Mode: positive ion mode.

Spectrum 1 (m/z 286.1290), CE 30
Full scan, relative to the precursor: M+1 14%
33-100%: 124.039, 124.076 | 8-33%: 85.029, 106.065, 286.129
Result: Ion C13H20NO6+, likely [M+H]+ of C13H19NO6; structure open. (p = 0.96). Retention 270 s.
Chance of each structure for C13H19NO6 [M+H]+: OCC1OC(OCCc2ccccn2)C(O)C(O)C1O (in silico), p=0.19; something else, p=0.81
Assigned peaks: 85.029: C4H5O2+; 106.065: C7H8N+ (loss of C6H12O6); 124.039: C6H6NO2+ (loss of C7H14O4); 124.076: C7H10NO+ (loss of C6H10O5); 286.129: precursor

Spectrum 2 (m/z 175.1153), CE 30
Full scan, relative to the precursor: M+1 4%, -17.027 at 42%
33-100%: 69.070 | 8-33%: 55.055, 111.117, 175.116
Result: Ion formula C9H19OS+; adduct and structure open. (p = 1.00). Retention 305 s.
Assigned peaks: 55.055: C4H7+ (loss of C5H12OS); 69.070: C5H9+ (loss of C4H10OS); 111.117: C8H15+ (loss of CH4OS); 175.116: precursor

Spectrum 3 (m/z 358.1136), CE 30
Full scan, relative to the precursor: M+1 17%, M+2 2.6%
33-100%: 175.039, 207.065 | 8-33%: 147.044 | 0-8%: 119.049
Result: Ion formula C15H20NO9+; adduct and structure open. (p = 0.99). Retention 329 s.
Assigned peaks: 119.049: C8H7O+; 147.044: C9H7O2+; 175.039: C10H7O3+ (loss of C5H13NO6); 207.065: C11H11O4+ (loss of C4H9NO5)

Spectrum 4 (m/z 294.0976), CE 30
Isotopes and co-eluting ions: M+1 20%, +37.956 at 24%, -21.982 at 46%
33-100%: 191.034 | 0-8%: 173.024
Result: Ion formula C14H16NO6+; adduct and structure open. (p = 0.99). Retention 322 s.
Assigned peaks: 191.034: C10H7O4+ (loss of C4H9NO2)

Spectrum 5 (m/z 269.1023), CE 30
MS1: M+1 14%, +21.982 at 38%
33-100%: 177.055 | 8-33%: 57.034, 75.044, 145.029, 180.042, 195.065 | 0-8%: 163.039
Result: Ion formula C13H17O6+; adduct and structure open. Likely class: Cinnamic acids and derivatives. (p = 1.00). Retention 318 s.
Assigned peaks: 57.034: C3H5O+; 75.044: C3H7O2+ (loss of C10H10O4); 145.029: C9H5O2+ (loss of C4H12O4); 163.039: C9H7O3+ (loss of C4H10O3); 177.055: C10H9O3+ (loss of C3H8O3); 180.042: C9H8O4+•; 195.065: C10H11O4+ (loss of C3H6O2)

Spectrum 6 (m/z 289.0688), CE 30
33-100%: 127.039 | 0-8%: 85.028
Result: Ion C10H18KO7+, likely [M+K]+ of C10H18O7; structure open. This ion alone may not settle the call. (p = 0.93). Retention 261 s.
Assigned peaks: 85.028: C4H5O2+; 127.039: C6H7O3+ (loss of C4H11KO4)

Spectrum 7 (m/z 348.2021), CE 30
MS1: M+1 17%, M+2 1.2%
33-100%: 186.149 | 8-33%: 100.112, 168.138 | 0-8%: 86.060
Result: Ion formula C16H30NO7+; adduct and structure open. Likely class: Fatty Acyls. (p = 1.00). Retention 283 s.
Assigned peaks: 86.060: C4H8NO+; 100.112: C6H14N+; 168.138: C10H18NO+ (loss of C6H12O6); 186.149: C10H20NO2+ (loss of C6H10O5)

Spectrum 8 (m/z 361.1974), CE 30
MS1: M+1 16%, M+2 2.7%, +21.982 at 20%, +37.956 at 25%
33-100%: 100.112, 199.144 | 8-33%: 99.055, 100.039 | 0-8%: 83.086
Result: Ion C16H29N2O7+, likely [M+H]+ of C16H28N2O7; structure open. (p = 0.96). Retention 279 s.
Assigned peaks: 83.086: C6H11+; 99.055: C4H7N2O+; 100.039: C4H6NO2+; 100.112: C6H14N+; 199.144: C10H19N2O2+ (loss of C6H10O5)

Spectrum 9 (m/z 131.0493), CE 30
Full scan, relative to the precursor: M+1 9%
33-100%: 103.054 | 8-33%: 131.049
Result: Ion formula C9H7O+; adduct and structure open. (p = 1.00). Retention 261 s.
Chance of each structure for C9H8O2 [M+H-H2O]+: Cinnamic acid, O=C(O)C=Cc1ccccc1, p=0.30; something else, p=0.70
Assigned peaks: 103.054: C8H7+ (loss of CO); 131.049: precursor

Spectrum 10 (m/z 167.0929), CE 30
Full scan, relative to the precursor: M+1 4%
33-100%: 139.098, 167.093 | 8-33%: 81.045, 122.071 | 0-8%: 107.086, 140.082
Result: Ion formula C7H11N4O+; adduct and structure open. (p = 1.00). Retention 282 s.
Assigned peaks: 81.045: C4H5N2+ (loss of C3H6N2O); 122.071: C6H8N3+ (loss of CH3NO); 139.098: C6H11N4+ (loss of CO); 140.082: C6H10N3O+ (loss of HCN); 167.093: precursor

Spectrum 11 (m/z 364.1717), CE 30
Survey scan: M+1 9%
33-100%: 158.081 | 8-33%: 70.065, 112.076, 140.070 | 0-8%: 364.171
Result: Formula C14H25N3O8 ([M+H]+), rings plus double bonds: 4. No structure assigned. Retention 303 s.
Assigned peaks: 70.065: C4H8N+; 112.076: C6H10NO+; 140.070: C7H10NO2+; 158.081: C7H12NO3+; 364.171: precursor

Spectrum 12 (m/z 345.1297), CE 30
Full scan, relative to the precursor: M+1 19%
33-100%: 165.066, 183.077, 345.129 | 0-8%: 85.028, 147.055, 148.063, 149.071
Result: Ion C14H21N2O8+, likely [M+H]+ of C14H20N2O8; structure open. (p = 0.96). Retention 339 s.
Assigned peaks: 85.028: C4H5O2+; 147.055: C8H7N2O+ (loss of C6H14O7); 148.063: C8H8N2O+•; 149.071: C8H9N2O+ (loss of C6H12O7); 165.066: C8H9N2O2+ (loss of C6H12O6); 183.077: C8H11N2O3+ (loss of C6H10O5); 345.129: precursor

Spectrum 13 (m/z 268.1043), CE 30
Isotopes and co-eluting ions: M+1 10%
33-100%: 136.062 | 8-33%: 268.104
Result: Best structure, with high confidence: Adenosine, Nc1ncnc2c1ncn2C1OC(CO)C(O)C1O (C10H13N5O4, [M+H]+). Likely class: Purine nucleosides. (p = 0.90). Retention 287 s.
Chance of each structure for C10H13N5O4 [M+H]+: Adenosine, Nc1ncnc2c1ncn2C1OC(CO)C(O)C1O, p=0.90; something else, p=0.10
Assigned peaks: 136.062: C5H6N5+ protonated adenine; 268.104: precursor

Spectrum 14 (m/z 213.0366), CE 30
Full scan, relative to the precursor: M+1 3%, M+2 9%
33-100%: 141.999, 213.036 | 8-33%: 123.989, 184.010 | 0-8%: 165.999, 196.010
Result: Ion formula C5H13N2O3S2+; adduct and structure open. Likely class: Carboxylic acids and derivatives. (p = 0.99). Retention 316 s.
Assigned peaks: 123.989: C2H6NOS2+ (loss of C3H7NO2); 141.999: C2H8NO2S2+ (loss of C3H5NO); 165.999: C4H8NO2S2+ (loss of CH5NO); 184.010: C4H10NO3S2+ (loss of CH3N); 196.010: C5H10NO3S2+ (loss of NH3); 213.036: precursor

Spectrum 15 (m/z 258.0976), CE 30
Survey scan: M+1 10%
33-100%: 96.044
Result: Ion formula C11H16NO6+; adduct and structure open. (p = 0.90). Retention 322 s.
Assigned peaks: 96.044: C5H6NO+ (loss of C6H10O5)

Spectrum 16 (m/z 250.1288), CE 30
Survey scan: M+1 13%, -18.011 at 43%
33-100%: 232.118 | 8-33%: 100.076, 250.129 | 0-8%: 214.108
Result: Ion C10H20NO6+, likely [M+H]+ of C10H19NO6; structure open. (p = 0.95). Retention 342 s.
Chance of each structure for C10H19NO6 [M+H]+: O=C(O)CCCCNCC1(O)OCC(O)C1O, p=0.22; O=C(O)CCCCNCC(=O)C(O)C(O)CO (in silico), p=0.07; something else, p=0.71
Assigned peaks: 100.076: C5H10NO+ (loss of C5H10O5); 214.108: C10H16NO4+ (loss of 2 H2O); 232.118: C10H18NO5+ (loss of H2O); 250.129: precursor

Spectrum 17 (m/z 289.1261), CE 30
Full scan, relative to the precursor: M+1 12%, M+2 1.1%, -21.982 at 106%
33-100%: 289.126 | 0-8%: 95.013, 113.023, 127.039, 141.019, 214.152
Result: Ion C11H22NaO7+, likely [M+Na]+ of C11H22O7; structure open. This ion alone may not settle the call. (p = 0.92). Retention 278 s.
Assigned peaks: 95.013: C5H3O2+ (loss of C6H19NaO5); 113.023: C5H5O3+ (loss of C6H17NaO4); 127.039: C6H7O3+ (loss of C5H15NaO4); 141.019: C6H5O4+ (loss of C5H17NaO3); 289.126: precursor

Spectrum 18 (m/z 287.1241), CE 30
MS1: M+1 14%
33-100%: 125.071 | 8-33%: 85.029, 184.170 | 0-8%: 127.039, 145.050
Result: Ion C12H19N2O6+, likely [M+H]+ of C12H18N2O6; structure open. (p = 0.99). Retention 321 s.
Assigned peaks: 85.029: C4H5O2+; 125.071: C6H9N2O+ (loss of C6H10O5); 127.039: C6H7O3+ (loss of C6H12N2O3); 145.050: C6H9O4+ (loss of C6H10N2O2)

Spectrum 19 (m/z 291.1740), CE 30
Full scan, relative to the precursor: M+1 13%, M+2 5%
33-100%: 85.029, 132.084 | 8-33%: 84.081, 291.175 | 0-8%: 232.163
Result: Ion C13H27N2O3S+, likely [M+H]+ of C13H26N2O3S; structure open. (p = 0.96). Retention 262 s.
Assigned peaks: 84.081: C5H10N+; 85.029: C4H5O2+; 132.084: C6H14NS+ (loss of C7H13NO3); 291.175: precursor

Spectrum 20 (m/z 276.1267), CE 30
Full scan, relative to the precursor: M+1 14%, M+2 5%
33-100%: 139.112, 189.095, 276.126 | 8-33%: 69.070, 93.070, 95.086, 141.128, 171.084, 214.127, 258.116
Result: Ion formula C12H22NO4S+; adduct and structure open. (p = 0.97). Retention 343 s.
Assigned peaks: 69.070: C5H9+; 93.070: C7H9+ (loss of C5H13NO4S); 95.086: C7H11+ (loss of C5H11NO4S); 139.112: C9H15O+ (loss of C3H7NO3S); 141.128: C9H17O+ (loss of C3H5NO3S); 171.084: C9H15OS+ (loss of C3H7NO3); 189.095: C9H17O2S+ (loss of C3H5NO2); 214.127: C11H20NOS+ (loss of CH2O3); 258.116: C12H20NO3S+ (loss of H2O); 276.126: precursor

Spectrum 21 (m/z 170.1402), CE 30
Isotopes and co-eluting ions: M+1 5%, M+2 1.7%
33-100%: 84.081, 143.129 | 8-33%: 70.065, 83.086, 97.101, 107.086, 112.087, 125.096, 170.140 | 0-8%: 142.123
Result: Ion C7H16N5+, likely [M+H]+ of C7H15N5; structure open. (p = 0.95). Retention 321 s.
Assigned peaks: 70.065: C4H8N+ (loss of C3H8N4); 84.081: C5H10N+ (loss of C2H6N4); 112.087: C5H10N3+ (loss of C2H6N2); 143.129: C6H15N4+ (loss of HCN); 170.140: precursor

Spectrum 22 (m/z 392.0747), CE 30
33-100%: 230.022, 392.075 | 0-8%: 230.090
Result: Ion C16H19KNO8+, likely [M+K]+ of C16H19NO8; structure open. This ion alone may not settle the call. (p = 0.92). Retention 294 s.
Assigned peaks: 230.022: C10H9KNO3+ (loss of C6H10O5); 392.075: precursor

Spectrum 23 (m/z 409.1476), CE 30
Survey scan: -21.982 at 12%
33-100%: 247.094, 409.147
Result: Ion C18H26NaO9+, likely [M+Na]+ of C18H26O9; structure open. (p = 0.99). Retention 291 s.
Assigned peaks: 247.094: C12H16NaO4+ (loss of C6H10O5); 409.147: precursor

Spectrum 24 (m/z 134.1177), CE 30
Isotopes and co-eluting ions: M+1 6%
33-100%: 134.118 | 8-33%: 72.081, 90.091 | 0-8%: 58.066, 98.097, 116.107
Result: Ion formula C6H16NO2+; adduct and structure open. Likely class: Organonitrogen compounds. (p = 1.00). Retention 341 s.
Chance of each structure: bis(2-hydroxyethyl)-dimethylazanium, C[N+](C)(CCO)CCO as [M]+, p=0.46; Ethyl diethanolamine, CCN(CCO)CCO as [M+H]+, p=0.03; something else, p=0.51
Assigned peaks: 58.066: C3H8N+ (loss of C3H8O2); 72.081: C4H10N+ (loss of C2H6O2); 90.091: C4H12NO+ (loss of C2H4O); 98.097: C6H12N+ (loss of 2 H2O); 116.107: C6H14NO+ (loss of H2O); 134.118: precursor

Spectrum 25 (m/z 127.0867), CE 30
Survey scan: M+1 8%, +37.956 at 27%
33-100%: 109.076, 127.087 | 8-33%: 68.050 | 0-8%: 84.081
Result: Ion C6H11N2O+, likely [M+H]+ of C6H10N2O; structure open. (p = 0.99). Retention 343 s.
Assigned peaks: 68.050: C4H6N+ (loss of C2H5NO); 84.081: C5H10N+ (loss of HNCO); 109.076: C6H9N2+ (loss of H2O); 127.087: precursor

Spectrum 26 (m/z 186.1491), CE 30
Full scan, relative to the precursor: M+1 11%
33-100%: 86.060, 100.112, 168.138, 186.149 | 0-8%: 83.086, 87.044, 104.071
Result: Ion formula C10H20NO2+; adduct and structure open. (p = 1.00). Retention 280 s.
Assigned peaks: 83.086: C6H11+ (loss of C4H9NO2); 86.060: C4H8NO+ (loss of C6H12O); 87.044: C4H7O2+ (loss of C6H13N); 100.112: C6H14N+ (loss of C4H6O2); 104.071: C4H10NO2+ (loss of C6H10); 168.138: C10H18NO+ (loss of H2O); 186.149: precursor

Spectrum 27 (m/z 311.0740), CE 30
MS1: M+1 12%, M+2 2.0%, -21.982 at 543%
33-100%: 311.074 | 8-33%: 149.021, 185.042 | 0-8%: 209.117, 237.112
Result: Ion C12H16NaO8+, likely [M+Na]+ of C12H16O8; structure open. (p = 0.99). Retention 263 s.
Chance of each structure for C12H16O8 [M+Na]+: Cc1occc(=O)c1OC1OC(CO)C(O)C(O)C1O, p=0.19; Glucosylisomaltol, CC(=O)c1occc1OC1OC(CO)C(O)C(O)C1O, p=0.05; something else, p=0.76
Assigned peaks: 149.021: C6H6NaO3+ (loss of C6H10O5); 185.042: C6H10NaO5+ (loss of C6H6O3); 311.074: precursor

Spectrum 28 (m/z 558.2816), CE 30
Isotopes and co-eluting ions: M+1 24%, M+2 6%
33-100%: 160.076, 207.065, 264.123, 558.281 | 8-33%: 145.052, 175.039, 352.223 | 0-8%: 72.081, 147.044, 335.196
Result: Ion C29H40N3O8+, likely [M+H]+ of C29H39N3O8; structure open. (p = 0.96). Retention 315 s.
Chance of each structure for C29H39N3O8 [M+H]+: N(1),N(8)-bis(sinapoyl)-spermidine, COc1cc(C=CC(=O)NCCCCNCCCNC(=O)C=Cc2cc(OC)c(O)c(OC)c2)cc(OC)c1O, p=0.54; COc1cc(C=CC(=O)NCCCCN(CCCN)C(=O)C=Cc2cc(OC)c(O)c(OC)c2)cc(OC)c1O, p=0.11; COc1cc(C=CC(=O)NCCCN(CCCCN)C(=O)C=Cc2cc(OC)c(O)c(OC)c2)cc(OC)c1O, p=0.09; something else, p=0.26
Assigned peaks: 72.081: C4H10N+; 145.052: C9H7NO+•; 147.044: C9H7O2+; 160.076: C10H10NO+; 175.039: C10H7O3+; 207.065: C11H11O4+; 264.123: C14H18NO4+; 335.196: C18H27N2O4+; 352.223: C18H30N3O4+; 558.281: precursor

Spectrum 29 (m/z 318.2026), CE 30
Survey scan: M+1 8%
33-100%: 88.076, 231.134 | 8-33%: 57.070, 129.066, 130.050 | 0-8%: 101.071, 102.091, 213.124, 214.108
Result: Best formula C14H27N3O5 as [M+H]+; not identified further. Retention 335 s.
Assigned peaks: 57.070: C4H9+; 88.076: C4H10NO+; 101.071: C4H9N2O+; 102.091: C5H12NO+; 129.066: C5H9N2O2+ (loss of C9H19NO3); 130.050: C5H8NO3+ (loss of C9H20N2O2); 213.124: C10H17N2O3+ (loss of C4H11NO2); 214.108: C10H16NO4+ (loss of C4H12N2O); 231.134: C10H19N2O4+ (loss of C4H9NO)

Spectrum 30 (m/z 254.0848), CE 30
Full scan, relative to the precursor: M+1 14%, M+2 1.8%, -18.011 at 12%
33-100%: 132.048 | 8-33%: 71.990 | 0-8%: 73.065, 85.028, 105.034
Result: Ion formula C12H16NO3S+; adduct and structure open. Likely class: Benzene and substituted derivatives. (p = 0.98). Retention 314 s.
Assigned peaks: 71.990: C2H2NS+ (loss of C10H14O3); 73.065: C4H9O+ (loss of C8H7NO2S); 85.028: C4H5O2+ (loss of C8H11NOS); 105.034: C7H5O+ (loss of C5H11NO2S); 132.048: C5H10NOS+ (loss of C7H6O2)

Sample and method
Source: Arabidopsis thaliana
Mass spectrometer: Thermo Q Exactive HF hybrid Orbitrap
Sample: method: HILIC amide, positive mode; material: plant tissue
Dataset: Arabidopsis Nit1 knockout metabolomics
